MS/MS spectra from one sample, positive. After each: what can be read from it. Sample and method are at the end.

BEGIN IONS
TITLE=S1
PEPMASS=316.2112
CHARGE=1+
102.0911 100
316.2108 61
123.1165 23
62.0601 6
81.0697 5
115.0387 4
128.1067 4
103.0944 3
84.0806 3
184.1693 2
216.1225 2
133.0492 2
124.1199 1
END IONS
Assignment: Ion C16H30NO5+, likely [M+H]+ of C16H29NO5; structure open. Class: Fatty Acyls. RT = 1.9 min.
Annotated peaks: 316.2108: precursor; 123.1165: C9H15+ (loss of C7H15NO5); 115.0387: C5H7O3+; 102.0911: C5H12NO+; 81.0697: C6H9+; 62.0601: C2H8NO+
Structure candidates for C16H29NO5 [M+H]+, most likely first: 11% COC(=O)CCC(=O)OCCN1C(C)(C)CC(O)CC1(C)C; 3% CC1(C)CC(OC(=O)CCCC(=O)O)CC(C)(C)N1CCO (in silico); 3% COC(=O)CCC(=O)OC1CC(C)(C)N(CCO)C(C)(C)C1 (in silico); 83% something else

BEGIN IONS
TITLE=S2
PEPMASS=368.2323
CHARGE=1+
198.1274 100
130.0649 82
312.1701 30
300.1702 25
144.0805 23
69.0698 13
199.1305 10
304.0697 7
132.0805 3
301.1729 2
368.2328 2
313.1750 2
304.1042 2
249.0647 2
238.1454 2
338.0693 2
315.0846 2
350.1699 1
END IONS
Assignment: Ion C22H30N3O2+, likely [M+H]+ of C22H29N3O2; structure open. RT = 2.0 min.
Annotated peaks: 368.2328: precursor; 312.1701: C18H22N3O2+ (loss of C4H8); 300.1702: C17H22N3O2+ (loss of C5H8); 198.1274: C14H16N+ (loss of C8H14N2O2); 144.0805: C10H10N+; 130.0649: C9H8N+; 69.0698: C5H9+
Structure candidates for C22H29N3O2 [M+H]+, most likely first: 11% CC(C)=CCC12CC3C(=O)NC(CC(C)C)C(=O)N3C1Nc1ccccc12; 7% Brevicompanine B, C=CC(C)(C)C12CC3C(=O)NC(CC(C)C)C(=O)N3C1Nc1ccccc12; 5% CC(C)=CCn1cc(CC2NC(=O)C(CC(C)C)NC2=O)c2ccccc21 (in silico); 5% CC(C)=CCc1[nH]c2ccccc2c1CC1NC(=O)C(CC(C)C)NC1=O; 72% something else

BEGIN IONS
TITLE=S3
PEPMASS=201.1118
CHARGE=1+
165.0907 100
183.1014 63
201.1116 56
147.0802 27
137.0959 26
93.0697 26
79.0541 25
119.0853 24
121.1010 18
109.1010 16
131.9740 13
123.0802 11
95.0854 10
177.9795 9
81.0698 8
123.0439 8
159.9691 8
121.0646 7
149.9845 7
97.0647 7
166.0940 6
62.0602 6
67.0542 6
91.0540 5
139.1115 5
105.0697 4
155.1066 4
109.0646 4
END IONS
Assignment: Ion formula C10H17O4+; adduct and structure open. RT = 1.7 min.
Annotated peaks: 201.1116: precursor; 183.1014: C10H15O3+ (loss of H2O); 165.0907: C10H13O2+ (loss of 2 H2O); 155.1066: C9H15O2+ (loss of CH2O2); 147.0802: C10H11O+ (loss of 3 H2O); 139.1115: C9H15O+ (loss of CH2O3); 137.0959: C9H13O+ (loss of CH2O2 + H2O); 123.0802: C8H11O+ (loss of C2H6O3); 123.0439: C7H7O2+ (loss of C3H10O2); 121.1010: C9H13+ (loss of CH4O4); 121.0646: C8H9O+ (loss of C2H8O3); 119.0853: C9H11+ (loss of CH6O4); 109.1010: C8H13+ (loss of C2H4O4); 105.0697: C8H9+ (loss of C2H8O4); 97.0647: C6H9O+ (loss of C4H8O3); 95.0854: C7H11+ (loss of C3H6O4); 93.0697: C7H9+ (loss of C3H8O4); 91.0540: C7H7+ (loss of C3H10O4); 81.0698: C6H9+ (loss of C4H8O4); 79.0541: C6H7+ (loss of C4H10O4); 67.0542: C5H7+ (loss of C5H10O4)

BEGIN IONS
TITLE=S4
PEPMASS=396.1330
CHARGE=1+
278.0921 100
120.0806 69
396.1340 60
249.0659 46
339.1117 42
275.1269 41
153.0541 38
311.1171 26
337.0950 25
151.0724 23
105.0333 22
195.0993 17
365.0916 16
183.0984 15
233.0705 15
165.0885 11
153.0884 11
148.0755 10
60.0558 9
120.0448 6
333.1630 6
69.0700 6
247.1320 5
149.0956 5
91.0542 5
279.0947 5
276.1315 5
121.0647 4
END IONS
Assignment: [M+H]+ of C24H17N3O3: CN1C(=O)c2ccccc2-n2c(nc3ccccc3c2=O)C12OC2c1ccccc1, or an isomer much like it. Class: Pyrimidodiazepines. RT = 1.8 min.
Annotated peaks: 396.1340: precursor; 365.0916: C23H13N2O3+ (loss of CH5N); 339.1117: C22H15N2O2+ (loss of C2H3NO); 311.1171: C21H15N2O+ (loss of C3H3NO2); 278.0921: C16H12N3O2+ (loss of C8H6O); 249.0659: C15H9N2O2+ (loss of C9H9NO); 233.0705: C15H9N2O+ (loss of C9H9NO2); 153.0541: C8H9O3+; 148.0755: C9H10NO+; 121.0647: C8H9O+; 120.0806: C8H10N+; 120.0448: C7H6NO+; 105.0333: C7H5O+; 91.0542: C7H7+
Structure candidates for C24H17N3O3 [M+H]+, most likely first: 44% CN1C(=O)c2ccccc2-n2c(nc3ccccc3c2=O)C12OC2c1ccccc1; 56% something else

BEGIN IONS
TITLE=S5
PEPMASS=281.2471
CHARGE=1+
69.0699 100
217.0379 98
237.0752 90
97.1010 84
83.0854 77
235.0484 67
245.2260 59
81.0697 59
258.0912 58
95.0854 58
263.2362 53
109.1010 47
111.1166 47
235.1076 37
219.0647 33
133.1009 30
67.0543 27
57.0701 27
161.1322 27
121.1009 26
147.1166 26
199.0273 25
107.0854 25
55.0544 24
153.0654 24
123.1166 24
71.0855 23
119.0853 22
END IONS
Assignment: Ion formula C18H33O2+; adduct and structure open. RT = 1.9 min.
Annotated peaks: 263.2362: C18H31O+ (loss of H2O); 245.2260: C18H29+ (loss of 2 H2O); 147.1166: C11H15+ (loss of C7H18O2); 133.1009: C10H13+ (loss of C8H20O2); 123.1166: C9H15+ (loss of C9H18O2); 121.1009: C9H13+ (loss of C9H20O2); 119.0853: C9H11+ (loss of C9H22O2); 111.1166: C8H15+ (loss of C10H18O2); 109.1010: C8H13+ (loss of C10H20O2); 107.0854: C8H11+ (loss of C10H22O2); 97.1010: C7H13+ (loss of C11H20O2); 95.0854: C7H11+ (loss of C11H22O2); 83.0854: C6H11+ (loss of C12H22O2); 81.0697: C6H9+; 71.0855: C5H11+; 69.0699: C5H9+; 67.0543: C5H7+; 57.0701: C4H9+; 55.0544: C4H7+

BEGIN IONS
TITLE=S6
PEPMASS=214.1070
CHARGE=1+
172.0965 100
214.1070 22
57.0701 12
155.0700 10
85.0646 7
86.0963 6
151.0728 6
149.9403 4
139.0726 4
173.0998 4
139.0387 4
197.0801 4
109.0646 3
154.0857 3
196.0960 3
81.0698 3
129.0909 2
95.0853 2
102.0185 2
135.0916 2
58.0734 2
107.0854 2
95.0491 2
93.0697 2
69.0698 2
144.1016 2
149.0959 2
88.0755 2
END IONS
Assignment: Ion formula C10H16NO4+; adduct and structure open. RT = 1.8 min.
Annotated peaks: 214.1070: precursor; 172.0965: C8H14NO3+ (loss of C2H2O); 155.0700: C8H11O3+ (loss of C2H5NO); 86.0963: C5H12N+ (loss of C5H4O4); 85.0646: C5H9O+ (loss of C5H7NO3); 57.0701: C4H9+ (loss of C6H7NO4)

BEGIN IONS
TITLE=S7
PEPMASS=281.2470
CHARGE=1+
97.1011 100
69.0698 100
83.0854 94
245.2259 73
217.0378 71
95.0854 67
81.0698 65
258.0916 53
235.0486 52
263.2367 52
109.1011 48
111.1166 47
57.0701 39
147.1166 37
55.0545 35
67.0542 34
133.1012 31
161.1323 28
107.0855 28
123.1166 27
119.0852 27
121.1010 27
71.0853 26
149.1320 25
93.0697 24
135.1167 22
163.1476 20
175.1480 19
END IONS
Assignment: Ion formula C18H33O2+; adduct and structure open. Class: Fatty Acyls. RT = 1.7 min.
Annotated peaks: 263.2367: C18H31O+ (loss of H2O); 245.2259: C18H29+ (loss of 2 H2O); 163.1476: C12H19+ (loss of C6H14O2); 149.1320: C11H17+ (loss of C7H16O2); 147.1166: C11H15+ (loss of C7H18O2); 135.1167: C10H15+ (loss of C8H18O2); 133.1012: C10H13+ (loss of C8H20O2); 123.1166: C9H15+ (loss of C9H18O2); 121.1010: C9H13+ (loss of C9H20O2); 119.0852: C9H11+ (loss of C9H22O2); 111.1166: C8H15+ (loss of C10H18O2); 109.1011: C8H13+ (loss of C10H20O2); 107.0855: C8H11+ (loss of C10H22O2); 97.1011: C7H13+ (loss of C11H20O2); 95.0854: C7H11+ (loss of C11H22O2); 93.0697: C7H9+ (loss of C11H24O2); 83.0854: C6H11+ (loss of C12H22O2); 81.0698: C6H9+; 71.0853: C5H11+; 69.0698: C5H9+; 67.0542: C5H7+; 57.0701: C4H9+; 55.0545: C4H7+

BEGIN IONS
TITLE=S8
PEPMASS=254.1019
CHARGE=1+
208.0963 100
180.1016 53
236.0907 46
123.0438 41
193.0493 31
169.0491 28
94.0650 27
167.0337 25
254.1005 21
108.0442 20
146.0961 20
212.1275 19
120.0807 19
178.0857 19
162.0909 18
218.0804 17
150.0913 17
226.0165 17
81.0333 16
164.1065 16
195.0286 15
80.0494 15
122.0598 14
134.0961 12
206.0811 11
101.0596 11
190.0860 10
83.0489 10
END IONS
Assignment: Ion formula C12H16NO5+; adduct and structure open. RT = 1.8 min.
Annotated peaks: 254.1005: precursor; 236.0907: C12H14NO4+ (loss of H2O); 218.0804: C12H12NO3+ (loss of 2 H2O); 208.0963: C11H14NO3+ (loss of CH2O2); 206.0811: C11H12NO3+ (loss of CH4O2); 195.0286: C9H7O5+ (loss of C3H9N); 193.0493: C10H9O4+ (loss of C2H7NO); 190.0860: C11H12NO2+ (loss of CH2O2 + H2O); 180.1016: C10H14NO2+ (loss of C2H2O3); 178.0857: C10H12NO2+ (loss of C2H4O3); 169.0491: C8H9O4+ (loss of C4H7NO); 167.0337: C8H7O4+ (loss of C4H9NO); 164.1065: C10H14NO+ (loss of C2H2O4); 162.0909: C10H12NO+ (loss of C2H4O4); 150.0913: C9H12NO+ (loss of C3H4O4); 146.0961: C10H12N+ (loss of C2H4O5); 134.0961: C9H12N+ (loss of C3H4O5); 123.0438: C7H7O2+ (loss of C5H9NO3); 122.0598: C7H8NO+ (loss of C5H8O4); 120.0807: C8H10N+ (loss of C4H6O5); 108.0442: C6H6NO+ (loss of C6H10O4); 101.0596: C5H9O2+ (loss of C7H7NO3); 94.0650: C6H8N+ (loss of C6H8O5); 83.0489: C5H7O+ (loss of C7H9NO4); 81.0333: C5H5O+ (loss of C7H11NO4); 80.0494: C5H6N+ (loss of C7H10O5)

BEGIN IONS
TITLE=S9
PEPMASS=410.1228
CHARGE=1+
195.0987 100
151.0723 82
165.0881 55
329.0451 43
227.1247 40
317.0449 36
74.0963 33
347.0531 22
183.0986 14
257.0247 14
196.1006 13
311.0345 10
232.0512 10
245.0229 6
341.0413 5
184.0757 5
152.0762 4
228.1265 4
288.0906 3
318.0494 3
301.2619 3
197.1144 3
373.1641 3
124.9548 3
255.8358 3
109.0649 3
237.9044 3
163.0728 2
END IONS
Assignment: No confident match or formula. RT = 1.8 min

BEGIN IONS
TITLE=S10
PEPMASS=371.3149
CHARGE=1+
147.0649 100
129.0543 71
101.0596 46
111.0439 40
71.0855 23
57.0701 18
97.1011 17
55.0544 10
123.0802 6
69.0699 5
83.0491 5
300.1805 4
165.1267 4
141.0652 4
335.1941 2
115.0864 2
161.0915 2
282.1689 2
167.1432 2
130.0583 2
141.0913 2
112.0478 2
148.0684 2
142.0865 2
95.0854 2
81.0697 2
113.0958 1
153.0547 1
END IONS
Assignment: Level 3: C22H42O4 | [M+H]+ | Di(2-ethylhexyl) adipate or isomer | CCCCC(CC)COC(=O)CCCCC(=O)OCC(CC)CCCC. Compound class: Fatty Acyls. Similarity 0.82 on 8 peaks. RT = 1.8 min.
Annotated peaks: 147.0649: C6H11O4+; 129.0543: C6H9O3+; 111.0439: C6H7O2+; 101.0596: C5H9O2+; 71.0855: C5H11+; 69.0699: C5H9+; 57.0701: C4H9+; 55.0544: C4H7+

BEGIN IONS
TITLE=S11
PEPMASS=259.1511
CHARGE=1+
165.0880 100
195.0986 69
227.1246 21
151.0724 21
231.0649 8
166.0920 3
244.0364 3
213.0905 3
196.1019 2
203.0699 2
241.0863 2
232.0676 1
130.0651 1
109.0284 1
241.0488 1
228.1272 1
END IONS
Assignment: Ion C9H19N6O3+, likely [M+H]+ of C9H18N6O3; structure open. Class: Triazines. RT = 1.7 min.
Annotated peaks: 227.1246: C8H15N6O2+ (loss of CH4O); 195.0986: C7H11N6O+ (loss of C2H8O2); 165.0880: C6H9N6+ (loss of C3H10O3)
Structure candidates for C9H18N6O3 [M+H]+, most likely first: 45% COCNc1nc(NCOC)nc(NCOC)n1; 24% COCNc1nc(N)nc(N(COC)COC)n1; 31% something else

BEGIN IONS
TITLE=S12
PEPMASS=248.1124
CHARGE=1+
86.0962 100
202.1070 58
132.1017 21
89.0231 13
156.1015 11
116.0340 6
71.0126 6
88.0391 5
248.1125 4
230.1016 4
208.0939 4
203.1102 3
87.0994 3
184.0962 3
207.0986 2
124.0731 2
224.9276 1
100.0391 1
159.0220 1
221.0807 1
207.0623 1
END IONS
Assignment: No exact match. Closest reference: 2-(3-carboxypropanoylamino)-3-methylpentanoic acid, CCC(C)C(NC(=O)CCC(=O)O)C(=O)O ([M+H]+ 232.1179), shifted by +15.9949 (+O). Formula C10H17NO6, [M+H]+. Treat the relationship as a lead only. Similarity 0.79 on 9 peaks. RT = 2.0 min.
Annotated peaks: 248.1125: precursor; 230.1016: C10H16NO5+ (loss of H2O); 202.1070: C9H16NO4+ (loss of CH2O2); 184.0962: C9H14NO3+ (loss of CH2O2 + H2O); 132.1017: C6H14NO2+ (loss of C4H4O4); 116.0340: C4H6NO3+ (loss of C6H12O3); 100.0391: C4H6NO2+ (loss of C6H12O4); 89.0231: C3H5O3+ (loss of C7H13NO3); 88.0391: C3H6NO2+ (loss of C7H12O4); 86.0962: C5H12N+ (loss of C5H6O6); 71.0126: C3H3O2+ (loss of C7H15NO4)

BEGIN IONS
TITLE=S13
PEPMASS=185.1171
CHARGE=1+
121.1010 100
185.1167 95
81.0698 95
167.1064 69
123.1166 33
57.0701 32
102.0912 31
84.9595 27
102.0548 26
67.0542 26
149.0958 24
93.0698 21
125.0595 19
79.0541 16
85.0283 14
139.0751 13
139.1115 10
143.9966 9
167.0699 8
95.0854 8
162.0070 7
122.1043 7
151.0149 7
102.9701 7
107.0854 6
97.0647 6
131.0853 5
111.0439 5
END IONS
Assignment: Ion C10H17O3+, likely [M+H]+ of C10H16O3; structure open. RT = 1.7 min.
Annotated peaks: 185.1167: precursor; 167.1064: C10H15O2+ (loss of H2O); 149.0958: C10H13O+ (loss of 2 H2O); 139.1115: C9H15O+ (loss of CH2O2); 139.0751: C8H11O2+ (loss of C2H6O); 131.0853: C10H11+ (loss of 3 H2O); 125.0595: C7H9O2+ (loss of C3H8O); 123.1166: C9H15+ (loss of CH2O3); 121.1010: C9H13+ (loss of CH2O2 + H2O); 111.0439: C6H7O2+ (loss of C4H10O); 107.0854: C8H11+ (loss of C2H6O3); 97.0647: C6H9O+ (loss of C4H8O2); 95.0854: C7H11+ (loss of C3H6O3); 93.0698: C7H9+ (loss of C3H8O3); 85.0283: C4H5O2+ (loss of C6H12O); 81.0698: C6H9+ (loss of C4H8O3); 79.0541: C6H7+ (loss of C4H10O3); 67.0542: C5H7+ (loss of C5H10O3); 57.0701: C4H9+ (loss of C6H8O3)

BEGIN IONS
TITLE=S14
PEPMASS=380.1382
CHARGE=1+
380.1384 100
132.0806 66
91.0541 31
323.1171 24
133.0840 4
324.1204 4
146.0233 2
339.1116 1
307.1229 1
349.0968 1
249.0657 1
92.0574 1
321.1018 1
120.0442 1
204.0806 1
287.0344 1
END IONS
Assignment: Putatively Benzomalvin B (C24H17N3O2, [M+H]+): CN1C(=O)c2ccccc2-n2c(nc3ccccc3c2=O)C1=Cc1ccccc1. Class: Pyrimidodiazepines. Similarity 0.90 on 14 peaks. RT = 2.0 min.
Annotated peaks: 380.1384: precursor; 349.0968: C23H13N2O2+ (loss of CH5N); 339.1116: C22H15N2O2+ (loss of C2H3N); 323.1171: C22H15N2O+ (loss of C2H3NO); 321.1018: C22H13N2O+ (loss of C2H5NO); 307.1229: C22H15N2+ (loss of C2H3NO2); 249.0657: C15H9N2O2+ (loss of C9H9N); 204.0806: C15H10N+ (loss of C9H8N2O2); 132.0806: C9H10N+; 120.0442: C7H6NO+; 91.0541: C7H7+ benzyl/tropylium

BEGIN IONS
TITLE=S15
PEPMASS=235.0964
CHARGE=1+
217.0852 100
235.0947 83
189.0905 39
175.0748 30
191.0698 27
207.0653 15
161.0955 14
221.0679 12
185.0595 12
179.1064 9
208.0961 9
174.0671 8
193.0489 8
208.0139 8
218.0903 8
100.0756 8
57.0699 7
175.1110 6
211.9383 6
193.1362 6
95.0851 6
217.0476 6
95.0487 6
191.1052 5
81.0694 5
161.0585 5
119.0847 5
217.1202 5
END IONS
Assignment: Ion C13H15O4+, likely [M+H]+ of C13H14O4; structure open. RT = 1.8 min.
Annotated peaks: 235.0947: precursor; 217.0852: C13H13O3+ (loss of H2O); 207.0653: C11H11O4+ (loss of C2H4); 193.0489: C10H9O4+ (loss of C3H6); 191.0698: C11H11O3+ (loss of C2H4O); 189.0905: C12H13O2+ (loss of CH2O2); 185.0595: C12H9O2+ (loss of CH6O2); 179.1064: C11H15O2+ (loss of C2O2); 175.0748: C11H11O2+ (loss of C2H4O2); 161.0955: C11H13O+ (loss of C2H2O3); 161.0585: C10H9O2+ (loss of C3H6O2); 119.0847: C9H11+ (loss of C4H4O4); 95.0851: C7H11+ (loss of C6H4O4); 95.0487: C6H7O+ (loss of C7H8O3); 81.0694: C6H9+ (loss of C7H6O4); 57.0699: C4H9+ (loss of C9H6O4)

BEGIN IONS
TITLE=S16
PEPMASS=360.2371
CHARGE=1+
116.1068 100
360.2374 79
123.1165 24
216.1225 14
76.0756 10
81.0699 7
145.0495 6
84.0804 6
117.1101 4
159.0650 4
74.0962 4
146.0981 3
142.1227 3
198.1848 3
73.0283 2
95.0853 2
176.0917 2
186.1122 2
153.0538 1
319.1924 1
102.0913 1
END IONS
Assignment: Ion C18H34NO6+, likely [M+H]+ of C18H33NO6; structure open. RT = 1.9 min.
Annotated peaks: 360.2374: precursor; 216.1225: C10H18NO4+ (loss of C8H16O2); 145.0495: C6H9O4+; 123.1165: C9H15+; 116.1068: C6H14NO+; 84.0804: C5H10N+; 81.0699: C6H9+; 76.0756: C3H10NO+

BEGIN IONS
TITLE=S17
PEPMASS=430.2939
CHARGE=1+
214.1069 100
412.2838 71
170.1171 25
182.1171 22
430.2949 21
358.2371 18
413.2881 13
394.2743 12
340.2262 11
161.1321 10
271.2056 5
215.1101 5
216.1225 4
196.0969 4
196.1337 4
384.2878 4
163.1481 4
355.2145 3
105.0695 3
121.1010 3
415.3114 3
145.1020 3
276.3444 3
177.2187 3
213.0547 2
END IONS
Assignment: Level 3: C26H39NO4 | [M+H]+ | CCC(C)c1c(O)c(C(=O)C2C3C(C)CC(C)CC3C=CC2C2(C)OC2C)c(O)n1C or isomer. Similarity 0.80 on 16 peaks. RT = 1.9 min.
Annotated peaks: 430.2949: precursor; 412.2838: C26H38NO3+ (loss of H2O); 394.2743: C26H36NO2+ (loss of 2 H2O); 384.2878: C25H38NO2+ (loss of CH2O2); 358.2371: C22H32NO3+ (loss of C4H8O); 340.2262: C22H30NO2+ (loss of C4H10O2); 214.1069: C10H16NO4+; 196.1337: C11H18NO2+; 196.0969: C10H14NO3+; 182.1171: C10H16NO2+; 170.1171: C9H16NO2+; 163.1481: C12H19+; 161.1321: C12H17+; 121.1010: C9H13+; 105.0695: C8H9+

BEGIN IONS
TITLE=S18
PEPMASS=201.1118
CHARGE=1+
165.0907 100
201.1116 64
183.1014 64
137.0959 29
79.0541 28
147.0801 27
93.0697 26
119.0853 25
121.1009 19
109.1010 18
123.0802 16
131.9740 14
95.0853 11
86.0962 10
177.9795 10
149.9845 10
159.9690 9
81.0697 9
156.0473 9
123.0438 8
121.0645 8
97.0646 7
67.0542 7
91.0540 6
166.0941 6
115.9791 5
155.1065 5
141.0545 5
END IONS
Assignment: The ion is best explained as C10H17O4+. RT = 1.9 min.
Annotated peaks: 201.1116: precursor; 183.1014: C10H15O3+ (loss of H2O); 165.0907: C10H13O2+ (loss of 2 H2O); 155.1065: C9H15O2+ (loss of CH2O2); 147.0801: C10H11O+ (loss of 3 H2O); 141.0545: C7H9O3+ (loss of C3H8O); 137.0959: C9H13O+ (loss of CH2O2 + H2O); 123.0802: C8H11O+ (loss of C2H6O3); 123.0438: C7H7O2+ (loss of C3H10O2); 121.1009: C9H13+ (loss of CH4O4); 121.0645: C8H9O+ (loss of C2H8O3); 119.0853: C9H11+ (loss of CH6O4); 109.1010: C8H13+ (loss of C2H4O4); 97.0646: C6H9O+ (loss of C4H8O3); 95.0853: C7H11+ (loss of C3H6O4); 93.0697: C7H9+ (loss of C3H8O4); 91.0540: C7H7+ (loss of C3H10O4); 81.0697: C6H9+ (loss of C4H8O4); 79.0541: C6H7+ (loss of C4H10O4); 67.0542: C5H7+ (loss of C5H10O4)

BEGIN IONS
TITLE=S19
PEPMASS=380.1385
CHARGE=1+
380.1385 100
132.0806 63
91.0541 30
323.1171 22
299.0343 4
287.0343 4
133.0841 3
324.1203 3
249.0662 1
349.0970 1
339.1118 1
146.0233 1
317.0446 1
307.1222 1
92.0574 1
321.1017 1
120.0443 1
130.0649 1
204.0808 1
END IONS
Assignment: Putatively Benzomalvin B (C24H17N3O2, [M+H]+): CN1C(=O)c2ccccc2-n2c(nc3ccccc3c2=O)C1=Cc1ccccc1. Class: Organoheterocyclic compounds / Pyrimidodiazepines. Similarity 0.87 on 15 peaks. RT = 1.8 min.
Annotated peaks: 380.1385: precursor; 349.0970: C23H13N2O2+ (loss of CH5N); 339.1118: C22H15N2O2+ (loss of C2H3N); 323.1171: C22H15N2O+ (loss of C2H3NO); 321.1017: C22H13N2O+ (loss of C2H5NO); 307.1222: C22H15N2+ (loss of C2H3NO2); 249.0662: C15H9N2O2+ (loss of C9H9N); 204.0808: C15H10N+ (loss of C9H8N2O2); 132.0806: C9H10N+; 130.0649: C9H8N+; 120.0443: C7H6NO+; 91.0541: C7H7+ benzyl/tropylium

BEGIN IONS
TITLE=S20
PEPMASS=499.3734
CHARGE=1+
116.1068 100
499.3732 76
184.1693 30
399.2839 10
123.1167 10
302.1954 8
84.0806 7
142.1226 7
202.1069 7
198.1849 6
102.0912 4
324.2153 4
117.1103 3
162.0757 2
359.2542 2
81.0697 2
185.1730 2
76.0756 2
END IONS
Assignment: Ion C27H51N2O6+, likely [M+H]+ of C27H50N2O6; structure open. RT = 2.0 min.
Annotated peaks: 499.3732: precursor; 399.2839: C21H39N2O5+ (loss of C6H12O); 302.1954: C15H28NO5+ (loss of C12H23NO); 202.1069: C9H16NO4+; 198.1849: C12H24NO+; 184.1693: C11H22NO+; 142.1226: C8H16NO+; 123.1167: C9H15+; 116.1068: C6H14NO+; 84.0806: C5H10N+

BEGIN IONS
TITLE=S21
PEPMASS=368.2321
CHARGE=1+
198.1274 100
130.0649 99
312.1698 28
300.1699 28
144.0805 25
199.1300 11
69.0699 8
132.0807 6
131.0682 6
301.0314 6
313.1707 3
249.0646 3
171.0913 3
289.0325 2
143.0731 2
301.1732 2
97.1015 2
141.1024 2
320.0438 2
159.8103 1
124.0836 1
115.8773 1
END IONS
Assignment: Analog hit: Tryprostatin B | CC(C)=CCc1[nH]c2ccccc2c1CC1NC(=O)C2CCCN2C1=O | [M+H]+ | delta +16.0313 | +CH4. So [M+H]+ of C22H29N3O2. The scaffold is a hypothesis. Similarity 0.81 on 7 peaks. RT = 1.7 min.
Annotated peaks: 312.1698: C18H22N3O2+ (loss of C4H8); 300.1699: C17H22N3O2+ (loss of C5H8); 198.1274: C14H16N+ (loss of C8H14N2O2); 171.0913: C11H11N2+ (loss of C11H19NO2); 130.0649: C9H8N+; 69.0699: C5H9+

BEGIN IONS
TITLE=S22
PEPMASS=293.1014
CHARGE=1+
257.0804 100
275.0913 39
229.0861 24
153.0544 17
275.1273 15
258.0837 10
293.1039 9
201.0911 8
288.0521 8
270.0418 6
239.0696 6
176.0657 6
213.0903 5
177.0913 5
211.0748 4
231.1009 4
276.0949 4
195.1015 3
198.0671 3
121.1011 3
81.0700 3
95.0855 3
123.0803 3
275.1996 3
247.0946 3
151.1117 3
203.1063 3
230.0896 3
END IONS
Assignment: [M+H]+ of C15H16O6. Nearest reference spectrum Altenuene, COc1cc(O)c2c(c1)C1=CC(O)C(O)CC1(C)OC2=O; the fit is partial, so an isomer is as likely. Belongs to Benzopyrans. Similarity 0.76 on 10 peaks. RT = 1.8 min.
Annotated peaks: 293.1039: precursor; 275.0913: C15H15O5+ (loss of H2O); 257.0804: C15H13O4+ (loss of 2 H2O); 239.0696: C15H11O3+ (loss of 3 H2O); 231.1009: C14H15O3+ (loss of CH2O3); 229.0861: C14H13O3+ (loss of CH2O2 + H2O); 213.0903: C14H13O2+ (loss of CH4O4); 211.0748: C14H11O2+ (loss of CH6O4); 203.1063: C13H15O2+ (loss of C2H2O4); 201.0911: C13H13O2+ (loss of C2H4O4)

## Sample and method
Organism or sample type: Alternaria
Instrument: Q Exactive
Time: 3 weeks
Material: fungal culture extract
Method: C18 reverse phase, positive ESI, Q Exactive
Extract: ethyl acetate
Data set: Chemical and Genetic Fungal Diversity
